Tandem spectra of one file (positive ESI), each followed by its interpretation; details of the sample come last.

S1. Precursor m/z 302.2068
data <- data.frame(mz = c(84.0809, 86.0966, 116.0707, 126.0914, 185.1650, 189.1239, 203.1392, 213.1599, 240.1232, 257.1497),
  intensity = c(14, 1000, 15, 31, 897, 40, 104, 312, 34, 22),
  ion = c(NA, "C5H12N+", NA, NA, "C10H21N2O+ (C4H7NO3 lost)", NA, "C9H19N2O3+ (C5H9NO lost)", "C11H21N2O2+ (C3H7NO2 lost)", NA, NA))
Result: C14H28N3O4+; most likely C14H27N3O4 as [M+H]+. No structure assigned. Likely class: Polypeptides. Estimated probability 0.98. RT = 0.7 min

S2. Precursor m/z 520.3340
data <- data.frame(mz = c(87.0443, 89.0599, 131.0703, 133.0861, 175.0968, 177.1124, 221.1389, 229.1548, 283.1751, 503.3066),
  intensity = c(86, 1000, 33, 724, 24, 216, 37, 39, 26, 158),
  ion = c("C4H7O2+", "C4H9O2+ (piece *CCOCCO)", "C6H11O3+", "C6H13O3+ (piece *CCOCCOCCO)", "C8H15O4+", "C8H17O4+ (piece *CCOCCOCCOCCO)", "C10H21O5+ (piece *CCOCCOCCOCCOCCO)", NA, NA, "C22H47O12+ (NH3 lost)"))
Result: Putatively undecaethylene glycol (C22H46O12, [M+NH4]+): OCCOCCOCCOCCOCCOCCOCCOCCOCCOCCOCCO. (Organooxygen compounds). RT = 2.3 min

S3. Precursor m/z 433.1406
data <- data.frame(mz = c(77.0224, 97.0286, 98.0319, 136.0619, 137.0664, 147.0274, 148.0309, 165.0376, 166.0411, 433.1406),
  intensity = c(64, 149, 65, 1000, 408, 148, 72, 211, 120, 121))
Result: No confident match or formula. RT = 1.5 min

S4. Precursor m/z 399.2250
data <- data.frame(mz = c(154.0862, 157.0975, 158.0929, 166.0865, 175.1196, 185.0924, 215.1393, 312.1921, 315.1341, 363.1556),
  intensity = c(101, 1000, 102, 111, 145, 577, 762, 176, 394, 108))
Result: No confident match or formula. RT = 0.9 min

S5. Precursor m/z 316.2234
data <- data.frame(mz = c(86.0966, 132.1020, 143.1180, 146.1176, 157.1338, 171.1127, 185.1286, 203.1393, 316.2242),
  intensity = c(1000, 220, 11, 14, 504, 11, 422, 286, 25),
  ion = c("C5H12N+", "C6H14NO2+ (C9H16N2O2 lost)", NA, NA, "C8H17N2O+ (C7H13NO3 lost)", NA, "C9H17N2O2+ (C6H13NO2 lost)", "C9H19N2O3+ (C6H11NO lost)", "C15H30N3O4+ (precursor)"))
Result: C15H30N3O4+; most likely C15H29N3O4 as [M+H]+. No structure assigned. Estimated probability 1.00. RT = 2.6 min.
Possible structures for C15H29N3O4 [M+H]+ (probability): Leu-Ala-Leu, CC(C)CC(N)C(=O)NC(C)C(=O)NC(CC(C)C)C(=O)O (13%); not listed (87%)

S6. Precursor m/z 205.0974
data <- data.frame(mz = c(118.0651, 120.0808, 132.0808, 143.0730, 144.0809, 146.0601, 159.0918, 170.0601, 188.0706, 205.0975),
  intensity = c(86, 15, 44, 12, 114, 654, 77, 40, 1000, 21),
  ion = c("C8H8N+ (C3H5NO2 lost)", NA, "C9H10N+ (C2H3NO2 lost)", NA, "C10H10N+ (CH3NO2 lost)", "C9H8NO+ (C2H5NO lost)", "C10H11N2+ (CH2O2 lost)", "C11H8NO+ (H2O + NH3 lost)", "C11H10NO2+ (NH3 lost)", "C11H13N2O2+ (precursor)"))
Result: Level 2: Tryptophan | C11H12N2O2 | [M+H]+ | NC(Cc1c[nH]c2ccccc12)C(=O)O The isomer O=C(O)CNCc1c[nH]c2ccccc12 fits about as well. RT = 1.1 min

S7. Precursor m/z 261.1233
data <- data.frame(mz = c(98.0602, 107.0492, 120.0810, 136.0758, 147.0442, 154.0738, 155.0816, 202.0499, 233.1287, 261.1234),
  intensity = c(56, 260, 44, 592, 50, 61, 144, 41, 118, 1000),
  ion = c("C5H8NO+ (C9H9NO2 lost)", "C7H7O+ (C7H10N2O2 lost)", NA, "C8H10NO+ (C6H7NO2 lost)", "C9H7O2+ (C5H10N2O lost)", "C7H10N2O2+•", "C7H11N2O2+ (C7H6O lost)", NA, "C13H17N2O2+ (CO lost)", "C14H17N2O3+ (precursor)"))
Result: [M+H]+ of C14H16N2O3. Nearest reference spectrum cyclo(tyrosyl-prolyl), O=C1C(Cc2ccc(O)cc2)N=C(O)C2CCCN12; the fit is partial, so an isomer is as likely. Compound class: Carboxylic acids and derivatives. RT = 1.5 min

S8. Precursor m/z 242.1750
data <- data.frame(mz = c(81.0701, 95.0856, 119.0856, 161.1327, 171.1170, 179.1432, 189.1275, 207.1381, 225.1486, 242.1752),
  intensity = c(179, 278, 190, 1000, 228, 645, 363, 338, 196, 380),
  ion = c("C6H9+ (C7H15NO3 lost)", "C7H11+ (C6H13NO3 lost)", "C9H11+ (C4H13NO3 lost)", "C12H17+ (CH7NO3 lost)", "C13H15+ (H9NO3 lost)", "C12H19O+ (CH5NO2 lost)", "C13H17O+ (2 H2O + NH3 lost)", "C13H19O2+ (H2O + NH3 lost)", "C13H21O3+ (NH3 lost)", "C13H24NO3+ (precursor)"))
Result: The ion is C13H24NO3+. Estimated probability 0.99. RT = 3.3 min

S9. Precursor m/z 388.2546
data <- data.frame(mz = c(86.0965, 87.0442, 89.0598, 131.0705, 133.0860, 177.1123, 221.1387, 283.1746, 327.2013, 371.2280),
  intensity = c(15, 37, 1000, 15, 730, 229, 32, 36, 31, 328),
  ion = c(NA, NA, "C4H9O2+ (piece *CCOCCO)", NA, "C6H13O3+ (piece *CCOCCOCCO)", "C8H17O4+ (piece *CCOCCOCCOCCO)", NA, NA, NA, "C16H35O9+ (NH3 lost)"))
Result: Best structure, with high confidence: Octaethylene glycol, OCCOCCOCCOCCOCCOCCOCCOCCO (C16H34O9, [M+NH4]+). Likely class: Organooxygen compounds. Estimated probability 0.92. RT = 2.0 min.
Possible structures for C16H34O9 [M+NH4]+ (probability): Octaethylene glycol, OCCOCCOCCOCCOCCOCCOCCOCCO (92%); not listed (8%)

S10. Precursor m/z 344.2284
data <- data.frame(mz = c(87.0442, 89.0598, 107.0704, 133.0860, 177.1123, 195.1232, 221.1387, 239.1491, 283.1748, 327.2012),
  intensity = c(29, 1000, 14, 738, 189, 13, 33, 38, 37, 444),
  ion = c(NA, "C4H9O2+ (piece *CCOCCO)", NA, "C6H13O3+ (piece *CCOCCOCCO)", "C8H17O4+ (piece *CCOCCOCCOCCO)", NA, NA, NA, NA, "C14H31O8+ (NH3 lost)"))
Result: Best structure, with high confidence: heptaethylene glycol, OCCOCCOCCOCCOCCOCCOCCO (C14H30O8, [M+NH4]+). Likely class: Organooxygen compounds. Estimated probability 0.96. RT = 1.8 min.
Possible structures for C14H30O8 [M+NH4]+ (probability): heptaethylene glycol, OCCOCCOCCOCCOCCOCCOCCO (96%); not listed (4%)

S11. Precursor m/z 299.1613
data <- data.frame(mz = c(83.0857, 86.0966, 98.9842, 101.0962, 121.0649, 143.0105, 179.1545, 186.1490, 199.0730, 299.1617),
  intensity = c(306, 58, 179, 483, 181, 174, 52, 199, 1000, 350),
  ion = c("C6H11+", NA, "H4O4P+", "C6H13O+ (C6H15O5P lost)", NA, "C2H8O5P+ (C10H20O lost)", NA, NA, "C6H16O5P+ (C6H12O lost)", "C12H28O6P+ (precursor)"))
Result: Tentative: Bis(2-butoxyethyl) hydrogen phosphate (C12H27O6P, [M+H]+), C(COP(=O)(O)OCCOCCCC)OCCCC, or a close isomer. RT = 3.2 min

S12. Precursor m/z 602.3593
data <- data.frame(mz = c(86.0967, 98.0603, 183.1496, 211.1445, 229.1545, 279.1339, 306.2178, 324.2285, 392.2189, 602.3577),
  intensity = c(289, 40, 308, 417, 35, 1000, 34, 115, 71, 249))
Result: Unknown. RT = 2.8 min

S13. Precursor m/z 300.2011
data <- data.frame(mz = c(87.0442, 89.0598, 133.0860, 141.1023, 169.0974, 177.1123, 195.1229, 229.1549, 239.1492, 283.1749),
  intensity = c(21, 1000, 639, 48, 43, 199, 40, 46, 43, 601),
  ion = c(NA, "C4H9O2+ (piece *CCOCCO)", "C6H13O3+ (piece *CCOCCOCCO)", NA, NA, NA, "C8H19O5+ (piece *OCCOCCOCCOCCO)", NA, "C10H23O6+ (piece *OCCOCCOCCOCCOCCO)", "C12H27O7+ (NH3 lost)"))
Result: Best structure, with high confidence: Hexaethylene glycol, OCCOCCOCCOCCOCCOCCO (C12H26O7, [M+NH4]+). Likely class: Organooxygen compounds. Estimated probability 0.94. RT = 1.6 min.
Possible structures for C12H26O7 [M+NH4]+ (probability): Hexaethylene glycol, OCCOCCOCCOCCOCCOCCO (94%); not listed (6%)

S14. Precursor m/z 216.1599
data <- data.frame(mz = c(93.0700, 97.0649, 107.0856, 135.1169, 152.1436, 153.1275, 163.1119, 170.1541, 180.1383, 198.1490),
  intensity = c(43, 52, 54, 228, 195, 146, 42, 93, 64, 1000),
  ion = c("C7H9+ (C4H13NO3 lost)", "C6H9O+ (C5H13NO2 lost)", "C8H11+ (C3H11NO3 lost)", "C10H15+ (CH7NO3 lost)", "C10H18N+ (CH2O2 + H2O lost)", "C10H17O+ (CH5NO2 lost)", "C11H15O+ (2 H2O + NH3 lost)", "C10H20NO+ (CH2O2 lost)", "C11H18NO+ (2 H2O lost)", "C11H20NO2+ (H2O lost)"))
Result: C11H22NO3+; most likely C11H21NO3 as [M+H]+. No structure assigned. Estimated probability 1.00. RT = 3.0 min.
Possible structures for C11H21NO3 [M+H]+ (probability): 11-amino-11-oxoundecanoic acid, NC(=O)CCCCCCCCCC(=O)O (in silico) (19%); 11-amino-2-oxoundecanoic acid, NCCCCCCCCCC(=O)C(=O)O (3%); not listed (78%)

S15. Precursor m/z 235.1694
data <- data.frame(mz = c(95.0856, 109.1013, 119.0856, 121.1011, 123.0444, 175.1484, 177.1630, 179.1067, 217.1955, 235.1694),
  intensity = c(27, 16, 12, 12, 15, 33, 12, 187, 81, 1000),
  ion = c("C7H11+ (C8H12O2 lost)", "C8H13+ (C7H10O2 lost)", "C9H11+ (C6H12O2 lost)", "C9H13+ (C6H10O2 lost)", "C7H7O2+ (C8H16 lost)", "C13H19+ (C2H4O2 lost)", "C13H21+ (C2H2O2 lost)", "C11H15O2+ (C4H8 lost)", NA, "C15H23O2+ (precursor)"))
Result: C15H23O2+; most likely C15H22O2 as [M+H]+. No structure assigned. Estimated probability 0.95. RT = 0.3 min.
Possible structures for C15H22O2 [M+H]+ (probability): 3,5-Ditert-butyl-4-hydroxybenzaldehyde, CC(C)(C)c1cc(C=O)cc(C(C)(C)C)c1O (48%); 3,5-Di-tert-butylsalicylaldehyde, CC(C)(C)c1cc(C=O)c(O)c(C(C)(C)C)c1 (7%); not listed (45%)

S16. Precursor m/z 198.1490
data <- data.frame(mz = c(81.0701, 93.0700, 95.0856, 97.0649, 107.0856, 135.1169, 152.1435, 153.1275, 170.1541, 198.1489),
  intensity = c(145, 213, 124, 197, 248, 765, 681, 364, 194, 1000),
  ion = c("C6H9+ (C5H11NO2 lost)", "C7H9+ (C4H11NO2 lost)", "C7H11+ (C4H9NO2 lost)", "C6H9O+ (C5H11NO lost)", "C8H11+ (C3H9NO2 lost)", "C10H15+ (CH5NO2 lost)", "C10H18N+ (CH2O2 lost)", "C10H17O+ (CH3NO lost)", "C10H20NO+ (CO lost)", "C11H20NO2+ (precursor)"))
Result: The ion is C11H20NO2+. Estimated probability 1.00. RT = 3.0 min

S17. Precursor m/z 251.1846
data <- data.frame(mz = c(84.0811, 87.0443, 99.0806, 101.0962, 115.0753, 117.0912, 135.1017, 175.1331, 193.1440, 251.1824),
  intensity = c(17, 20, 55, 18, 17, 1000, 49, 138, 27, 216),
  ion = c(NA, NA, "C6H11O+ (C6H16O4 lost)", NA, NA, "C6H13O2+ (C6H14O3 lost)", "C6H15O3+ (C6H12O2 lost)", "C9H19O3+ (C3H8O2 lost)", NA, NA))
Result: C12H27O5+; most likely C12H26O5 as [M+H]+. No structure assigned. Estimated probability 0.99. RT = 2.4 min.
Possible structures for C12H26O5 [M+H]+ (probability): CC(O)COCC(C)OC(C)COCC(C)O (29%); Tetrapropylene glycol, CC(O)COC(C)COC(C)COC(C)CO (18%); CC(O)COC(C)COCC(C)OCC(C)O (17%); 1-[2-[2-(2-hydroxypropoxy)propoxy]propoxy]propan-2-ol, CC(O)COCC(C)OCC(C)OCC(C)O (9%); 3-[3-[3-(3-hydroxypropoxy)propoxy]propoxy]propan-1-ol, OCCCOCCCOCCCOCCCO (9%); not listed (18%)

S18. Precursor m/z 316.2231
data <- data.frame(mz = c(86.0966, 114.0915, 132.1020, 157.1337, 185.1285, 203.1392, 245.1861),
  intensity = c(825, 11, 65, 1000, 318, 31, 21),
  ion = c("C5H12N+", NA, "C6H14NO2+ (C9H16N2O2 lost)", "C8H17N2O+ (C7H13NO3 lost)", "C9H17N2O2+ (C6H13NO2 lost)", NA, NA))
Result: C15H30N3O4+; most likely C15H29N3O4 as [M+H]+. No structure assigned. Estimated probability 0.99. RT = 2.2 min.
Possible structures for C15H29N3O4 [M+H]+ (probability): Ala-Ile-Ile, CCC(C)C(NC(=O)C(NC(=O)C(C)N)C(C)CC)C(=O)O (8%); Ala-Ile-Leu, CCC(C)C(NC(=O)C(C)N)C(=O)NC(CC(C)C)C(=O)O (6%); Ala-Leu-Ile, CCC(C)C(NC(=O)C(CC(C)C)NC(=O)C(C)N)C(=O)O (5%); Ala-Leu-Leu, CC(C)CC(NC(=O)C(CC(C)C)NC(=O)C(C)N)C(=O)O (3%); not listed (78%)

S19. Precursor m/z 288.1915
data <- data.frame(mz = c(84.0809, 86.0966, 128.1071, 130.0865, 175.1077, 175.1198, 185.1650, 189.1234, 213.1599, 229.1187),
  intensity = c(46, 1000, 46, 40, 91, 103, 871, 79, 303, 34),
  ion = c("C5H10N+", "C5H12N+", "C7H14NO+ (C6H12N2O3 lost)", "C6H12NO2+ (C7H14N2O2 lost)", "C7H15N2O3+ (C6H11NO lost)", NA, "C10H21N2O+ (C3H5NO3 lost)", "C8H17N2O3+ (C5H9NO lost)", "C11H21N2O2+ (C2H5NO2 lost)", NA))
Result: C13H26N3O4+; most likely C13H25N3O4 as [M+H]+. No structure assigned. Likely class: Polypeptides. Estimated probability 0.99. RT = 0.6 min

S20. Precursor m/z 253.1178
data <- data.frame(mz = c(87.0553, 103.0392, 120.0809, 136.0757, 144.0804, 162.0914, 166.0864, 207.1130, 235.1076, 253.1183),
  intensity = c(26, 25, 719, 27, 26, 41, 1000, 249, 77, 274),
  ion = c("C3H7N2O+ (C9H10O3 lost)", NA, "C8H10N+ (C4H7NO4 lost)", "C8H10NO+ (C4H7NO3 lost)", "C10H10N+ (C2H7NO4 lost)", "C10H12NO+ (C2H5NO3 lost)", "C9H12NO2+ (C3H5NO2 lost)", "C11H15N2O2+ (CH2O2 lost)", "C12H15N2O3+ (H2O lost)", "C12H17N2O4+ (precursor)"))
Result: C12H16N2O4, [M+H]+: Ser-phe or an isomer (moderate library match). NC(CO)C(=O)NC(Cc1ccccc1)C(=O)O. RT = 0.9 min

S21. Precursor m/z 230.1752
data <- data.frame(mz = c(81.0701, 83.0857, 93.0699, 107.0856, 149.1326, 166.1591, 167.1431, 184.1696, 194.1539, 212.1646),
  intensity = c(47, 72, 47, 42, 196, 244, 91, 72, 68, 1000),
  ion = c("C6H9+ (C6H15NO3 lost)", "C6H11+ (C6H13NO3 lost)", "C7H9+ (C5H15NO3 lost)", "C8H11+ (C4H13NO3 lost)", "C11H17+ (CH7NO3 lost)", "C11H20N+ (CH2O2 + H2O lost)", "C11H19O+ (CH5NO2 lost)", "C11H22NO+ (CH2O2 lost)", "C12H20NO+ (2 H2O lost)", "C12H22NO2+ (H2O lost)"))
Result: C12H24NO3+; most likely C12H23NO3 as [M+H]+. No structure assigned. Likely class: Fatty Acyls. Estimated probability 0.98. RT = 3.4 min.
Possible structures for C12H23NO3 [M+H]+ (probability): 12-amino-12-oxododecanoic acid, NC(=O)CCCCCCCCCCC(=O)O (in silico) (21%); not listed (79%)

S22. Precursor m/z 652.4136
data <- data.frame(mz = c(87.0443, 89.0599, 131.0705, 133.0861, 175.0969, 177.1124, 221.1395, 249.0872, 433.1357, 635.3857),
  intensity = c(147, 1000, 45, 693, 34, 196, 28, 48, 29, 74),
  ion = c("C4H7O2+", "C4H9O2+", "C6H11O3+", "C6H13O3+", "C8H15O4+", "C8H17O4+", "C10H21O5+", NA, NA, "C28H59O15+ (NH3 lost)"))
Result: [M+NH4]+ of C28H58O15. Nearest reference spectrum HO-PEG14-OH, C(COCCOCCOCCOCCOCCO)OCCOCCOCCOCCOCCOCCOCCOCCO; the fit is partial, so an isomer is as likely. RT = 2.6 min

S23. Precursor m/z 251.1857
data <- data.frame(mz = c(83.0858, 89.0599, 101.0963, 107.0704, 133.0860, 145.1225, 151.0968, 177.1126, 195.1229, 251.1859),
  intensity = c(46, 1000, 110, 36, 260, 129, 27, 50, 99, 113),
  ion = c("C6H11+ (C6H16O5 lost)", "C4H9O2+ (piece *CCOCCO)", "C6H13O+ (piece *CCOCCCC)", "C4H11O3+ (piece *OCCOCCO)", "C6H13O3+ (piece *CCOCCOCCO)", "C8H17O2+ (piece *CCOCCOCCCC)", "C6H15O4+ (piece *OCCOCCOCCO)", "C8H17O4+ (piece *CCOCCOCCOCCO)", "C8H19O5+ (piece *OCCOCCOCCOCCO)", "C12H27O5+ (precursor)"))
Result: Tetraethyleneglycol monobutyl ether, C12H26O5, [M+H]+, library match (level 2). SMILES O(CCCC)CCOCCOCCOCCO. RT = 2.9 min

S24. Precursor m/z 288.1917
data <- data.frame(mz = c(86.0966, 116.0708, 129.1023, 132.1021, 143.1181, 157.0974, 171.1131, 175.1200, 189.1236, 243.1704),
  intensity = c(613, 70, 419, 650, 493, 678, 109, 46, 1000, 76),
  ion = c("C5H12N+", "C5H10NO2+ (C8H16N2O2 lost)", "C6H13N2O+ (C7H13NO3 lost)", "C6H14NO2+ (C7H12N2O2 lost)", "C7H15N2O+ (C6H11NO3 lost)", "C7H13N2O2+ (C6H13NO2 lost)", "C8H15N2O2+ (C5H11NO2 lost)", NA, "C8H17N2O3+ (C5H9NO lost)", "C12H23N2O3+ (CH3NO lost)"))
Result: C13H26N3O4+; most likely C13H25N3O4 as [M+H]+. No structure assigned. Likely class: Polypeptides. Estimated probability 1.00. RT = 1.9 min.
Possible structures for C13H25N3O4 [M+H]+ (probability): Val-Gly-Leu, CC(C)CC(NC(=O)CNC(=O)C(N)C(C)C)C(=O)O (23%); Val-Gly-Ile, CCC(C)C(NC(=O)CNC(=O)C(N)C(C)C)C(=O)O (16%); not listed (61%)

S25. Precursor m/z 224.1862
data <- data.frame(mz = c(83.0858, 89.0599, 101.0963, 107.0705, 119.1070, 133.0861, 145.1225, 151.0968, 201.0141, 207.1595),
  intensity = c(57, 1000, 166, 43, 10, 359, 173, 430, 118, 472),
  ion = c("C6H11+ (C4H15NO4 lost)", "C4H9O2+ (piece *CCOCCO)", "C6H13O+ (piece *CCOCCCC)", "C4H11O3+ (piece *OCCOCCO)", NA, NA, "C8H17O2+ (piece *CCOCCOCCCC)", "C6H15O4+ (piece *OCCOCCOCCO)", NA, "C10H23O4+ (NH3 lost)"))
Result: Best structure, with high confidence: Triethylene glycol monobutyl ether, CCCCOCCOCCOCCO (C10H22O4, [M+NH4]+). Likely class: Organooxygen compounds. Estimated probability 0.96. RT = 2.7 min.
Possible structures for C10H22O4 [M+NH4]+ (probability): Triethylene glycol monobutyl ether, CCCCOCCOCCOCCO (96%); not listed (4%)

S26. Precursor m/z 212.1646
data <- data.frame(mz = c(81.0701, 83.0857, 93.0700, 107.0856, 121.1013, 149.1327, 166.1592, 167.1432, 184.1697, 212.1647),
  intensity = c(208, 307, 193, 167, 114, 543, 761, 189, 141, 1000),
  ion = c("C6H9+ (C6H13NO2 lost)", "C6H11+ (C6H11NO2 lost)", "C7H9+ (C5H13NO2 lost)", "C8H11+ (C4H11NO2 lost)", "C9H13+ (C3H9NO2 lost)", "C11H17+ (CH5NO2 lost)", "C11H20N+ (CH2O2 lost)", "C11H19O+ (CH3NO lost)", "C11H22NO+ (CO lost)", "C12H22NO2+ (precursor)"))
Result: The ion is C12H22NO2+. Estimated probability 1.00. RT = 3.4 min

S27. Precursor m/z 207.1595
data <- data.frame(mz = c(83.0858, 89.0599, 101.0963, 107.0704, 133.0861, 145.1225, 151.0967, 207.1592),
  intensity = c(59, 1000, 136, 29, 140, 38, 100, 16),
  ion = c("C6H11+ (C4H12O4 lost)", "C4H9O2+ (C6H14O2 lost)", "C6H13O+ (C4H10O3 lost)", NA, "C6H13O3+ (C4H10O lost)", NA, "C6H15O4+ (C4H8 lost)", "C10H23O4+ (precursor)"))
Result: The ion is C10H23O4+. Likely class: Organooxygen compounds. Estimated probability 1.00. RT = 2.7 min

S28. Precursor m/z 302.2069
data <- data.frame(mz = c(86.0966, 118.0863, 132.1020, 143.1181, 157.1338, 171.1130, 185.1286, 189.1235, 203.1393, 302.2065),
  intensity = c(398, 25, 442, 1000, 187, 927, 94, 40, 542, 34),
  ion = c("C5H12N+", NA, "C6H14NO2+ (C8H14N2O2 lost)", "C7H15N2O+ (C7H13NO3 lost)", "C8H17N2O+ (C6H11NO3 lost)", "C8H15N2O2+ (C6H13NO2 lost)", "C9H17N2O2+ (C5H11NO2 lost)", NA, "C9H19N2O3+ (C5H9NO lost)", "C14H28N3O4+ (precursor)"))
Result: C14H28N3O4+; most likely C14H27N3O4 as [M+H]+. No structure assigned. Likely class: Polypeptides. Estimated probability 1.00. RT = 1.9 min.
Possible structures for C14H27N3O4 [M+H]+ (probability): Val-Ala-Ile, CCC(C)C(NC(=O)C(C)NC(=O)C(N)C(C)C)C(=O)O (12%); Val-Ala-Leu, CC(C)CC(NC(=O)C(C)NC(=O)C(N)C(C)C)C(=O)O (9%); not listed (79%)

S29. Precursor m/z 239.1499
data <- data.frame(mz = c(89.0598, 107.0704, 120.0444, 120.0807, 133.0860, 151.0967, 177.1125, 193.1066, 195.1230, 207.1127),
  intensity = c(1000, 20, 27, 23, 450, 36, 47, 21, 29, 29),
  ion = c("C4H9O2+ (C6H14O4 lost)", NA, NA, NA, "C6H13O3+ (C4H10O3 lost)", NA, "C8H17O4+ (C2H6O2 lost)", NA, NA, NA))
Result: The ion is C10H23O6+. Likely class: Organooxygen compounds. Possibly formed in the source. Estimated probability 1.00. RT = 0.9 min

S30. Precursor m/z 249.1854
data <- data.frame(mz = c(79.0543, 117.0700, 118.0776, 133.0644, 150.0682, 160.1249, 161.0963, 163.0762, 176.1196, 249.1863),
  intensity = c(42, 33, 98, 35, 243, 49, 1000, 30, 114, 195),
  ion = c("C6H7+ (C10H18O2 lost)", NA, NA, NA, "C9H10O2+•", NA, "C11H13O+ (C5H12O lost)", NA, "C12H16O+•", "C16H25O2+ (precursor)"))
Result: The ion is C16H25O2+. Estimated probability 0.96. RT = 0.4 min

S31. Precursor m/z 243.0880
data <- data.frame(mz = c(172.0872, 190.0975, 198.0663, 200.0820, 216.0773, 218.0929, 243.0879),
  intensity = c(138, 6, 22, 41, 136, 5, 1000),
  ion = c("C10H10N3+ (C2HNO2 lost)", NA, "C11H8N3O+ (CH3NO lost)", "C11H10N3O+ (HNCO lost)", "C11H10N3O2+ (HCN lost)", NA, "C12H11N4O2+ (precursor)"))
Result: lumichrome, C12H10N4O2, [M+H]+, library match (level 2). SMILES Cc1cc2nc3[nH]c(=O)[nH]c(=O)c3nc2cc1C. RT = 2.7 min

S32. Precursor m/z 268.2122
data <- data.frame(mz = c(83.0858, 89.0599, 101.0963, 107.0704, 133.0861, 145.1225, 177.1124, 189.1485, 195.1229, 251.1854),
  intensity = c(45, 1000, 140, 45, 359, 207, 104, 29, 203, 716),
  ion = c("C6H11+ (C6H19NO5 lost)", "C4H9O2+ (piece *CCOCCO)", "C6H13O+ (piece *CCOCCCC)", "C4H11O3+ (piece *OCCOCCO)", "C6H13O3+ (piece *CCOCCOCCO)", "C8H17O2+ (piece *CCOCCOCCCC)", NA, NA, "C8H19O5+ (piece *OCCOCCOCCOCCO)", "C12H27O5+ (NH3 lost)"))
Result: Best structure, with high confidence: Tetraethyleneglycol monobutyl ether, CCCCOCCOCCOCCOCCO (C12H26O5, [M+NH4]+). Likely class: Organooxygen compounds. Estimated probability 0.92. RT = 2.9 min.
Possible structures for C12H26O5 [M+NH4]+ (probability): Tetraethyleneglycol monobutyl ether, CCCCOCCOCCOCCOCCO (92%); not listed (8%)

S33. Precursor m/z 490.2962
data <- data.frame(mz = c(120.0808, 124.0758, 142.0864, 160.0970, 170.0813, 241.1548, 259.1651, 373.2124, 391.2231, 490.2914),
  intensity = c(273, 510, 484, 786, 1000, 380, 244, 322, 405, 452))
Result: Not annotated. RT = 3.2 min

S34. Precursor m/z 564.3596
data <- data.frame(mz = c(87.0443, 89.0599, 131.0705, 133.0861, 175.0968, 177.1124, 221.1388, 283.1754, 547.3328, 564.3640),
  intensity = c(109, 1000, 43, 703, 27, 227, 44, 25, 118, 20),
  ion = c("C4H7O2+", "C4H9O2+ (piece *CCOCCO)", "C6H11O3+", "C6H13O3+ (piece *CCOCCOCCO)", "C8H15O4+", "C8H17O4+ (piece *CCOCCOCCOCCO)", "C10H21O5+ (piece *CCOCCOCCOCCOCCO)", NA, "C24H51O13+ (NH3 lost)", "C24H54NO13+ (precursor)"))
Result: Putatively dodecaethylene glycol (C24H50O13, [M+NH4]+): OCCOCCOCCOCCOCCOCCOCCOCCOCCOCCOCCOCCO. RT = 2.4 min

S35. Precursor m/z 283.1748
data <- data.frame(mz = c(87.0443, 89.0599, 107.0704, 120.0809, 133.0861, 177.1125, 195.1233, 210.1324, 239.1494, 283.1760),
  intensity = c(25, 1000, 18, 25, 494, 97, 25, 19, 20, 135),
  ion = c("C4H7O2+ (C8H20O5 lost)", "C4H9O2+ (piece *CCOCCO)", NA, NA, "C6H13O3+ (piece *CCOCCOCCO)", "C8H17O4+ (piece *CCOCCOCCOCCO)", "C8H19O5+ (piece *OCCOCCOCCOCCO)", NA, "C10H23O6+ (C2H4O lost)", "C12H27O7+ (precursor)"))
Result: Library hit: Hexaethylene glycol; C12H26O7; [M+H]+; OCCOCCOCCOCCOCCOCCO. RT = 1.6 min

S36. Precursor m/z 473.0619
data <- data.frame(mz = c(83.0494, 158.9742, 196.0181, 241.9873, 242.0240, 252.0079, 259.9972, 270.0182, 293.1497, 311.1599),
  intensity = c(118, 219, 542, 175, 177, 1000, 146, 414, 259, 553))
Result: No confident match or formula. RT = 1.2 min

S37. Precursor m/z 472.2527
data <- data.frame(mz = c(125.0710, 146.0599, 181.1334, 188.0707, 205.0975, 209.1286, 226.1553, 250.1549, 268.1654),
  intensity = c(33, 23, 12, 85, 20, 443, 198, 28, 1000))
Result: Unknown. RT = 1.1 min

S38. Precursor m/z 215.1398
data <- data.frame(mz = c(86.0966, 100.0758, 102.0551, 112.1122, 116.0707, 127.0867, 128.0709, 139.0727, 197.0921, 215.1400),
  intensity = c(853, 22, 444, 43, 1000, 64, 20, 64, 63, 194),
  ion = c("C5H12N+ (C5H7NO3 lost)", NA, "C4H8NO2+ (C6H11NO lost)", "C7H14N+ (C3H5NO3 lost)", "C5H10NO2+ (C5H9NO lost)", "C6H11N2O+ (C4H8O2 lost)", NA, NA, NA, "C10H19N2O3+ (precursor)"))
Result: C10H19N2O3+; most likely C10H18N2O3 as [M+H]+. No structure assigned. Likely class: Carboxylic acids and derivatives. Estimated probability 0.90. RT = 0.5 min

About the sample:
Organism or sample type: Amycolatopsis
Instrument: Q-Exactive
Preparation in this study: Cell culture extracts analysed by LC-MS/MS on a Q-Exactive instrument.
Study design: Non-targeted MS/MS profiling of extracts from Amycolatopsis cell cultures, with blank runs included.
Method: Q-Exactive LC-MS/MS
Material: cell culture extract
Dataset: Amycolatopsis Extracts
Keywords: Amycolatopsis, LC-MS/MS, extracts
